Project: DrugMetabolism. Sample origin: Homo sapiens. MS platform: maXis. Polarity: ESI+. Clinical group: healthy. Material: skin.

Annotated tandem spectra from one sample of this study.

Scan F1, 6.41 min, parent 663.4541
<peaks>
(108.082 13.1)
(115.071 4.2)
(117.087 12.1)
(175.131 10.1)
(327.078 5.6)
(383.142 5.7) "C22H24O4P+"
(439.203 6.8) "C26H32O4P+"
(495.266 35.1) "C30H40O4P+"
(496.270 17.2)
(551.329 40.9) "C34H48O4P+"
(552.330 13.5)
(607.391 58.6) "C38H56O4P+"
(608.394 30.6)
(663.454 100.0) "C42H64O4P+ precursor"
</peaks>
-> C42H63O4P, [M+H]+: Tris(2,4-di-tert-butylphenyl)phosphate or an isomer (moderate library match). CC(C)(C)c1ccc(OP(=O)(Oc2ccc(C(C)(C)C)cc2C(C)(C)C)Oc2ccc(C(C)(C)C)cc2C(C)(C)C)c(C(C)(C)C)c1. Class: Organic acids and derivatives > Organic phosphoric acids and derivatives.

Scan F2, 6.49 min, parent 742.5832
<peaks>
(245.227 10.2) "C18H29+"
(250.256 10.6)
(262.253 82.3) "C18H32N+"
(263.249 22.9)
(532.514 21.9)
(544.508 68.9) "C36H66NO2+"
(545.515 31.3) "C33H69O5+"
(546.513 11.0)
(562.516 100.0) "C36H68NO3+"
(563.524 39.3)
(724.573 89.6) "C42H78NO8+"
(725.580 50.7)
(726.576 23.4)
(739.589 12.1)
</peaks>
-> Ion C42H80NO9+, likely [M+H]+ of C42H79NO9; structure open. Likely class: Sphingolipids. (p = 0.96)

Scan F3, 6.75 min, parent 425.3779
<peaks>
(163.149 20.7) "C12H19+"
(175.147 23.0) "C13H19+"
(180.987 19.2)
(205.196 46.4) "C15H25+"
(207.171 21.5) "C14H23O+"
(217.195 29.5) "C16H25+"
(218.201 17.1)
(245.230 34.6)
(271.248 16.9)
(327.267 25.3) "C23H35O+"
(329.284 30.0) "C23H37O+"
(407.366 38.2) "C30H47+"
(423.357 25.7)
(425.377 100.0) "C30H49O+ precursor"
</peaks>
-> Ion formula C30H49O+; adduct and structure open. Likely class: Prenol lipids. (p = 0.99).
Structure candidates for C30H52O3 [M+H-2H2O]+, most likely first: Protopanaxadiol, CC(C)=CCCC(C)(O)C1CCC2(C)C1C(O)CC1C3(C)CCC(O)C(C)(C)C3CCC12C: 30% | something else: 70%

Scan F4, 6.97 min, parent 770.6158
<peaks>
(213.006 13.9)
(235.166 15.4)
(262.251 83.7) "C18H32N+"
(263.253 36.4)
(560.536 24.6) "C37H70NO2+"
(572.544 44.4)
(573.544 28.8) "C35H73O5+"
(574.548 25.4) "C38H72NO2+"
(590.548 80.2) "C38H72NO3+"
(591.555 52.7)
(752.603 100.0) "C44H82NO8+"
(753.610 75.1)
(754.612 35.6)
(768.608 14.6)
</peaks>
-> Ion C44H84NO9+, likely [M+H]+ of C44H83NO9; structure open. Likely class: Sphingolipids. (p = 0.95)
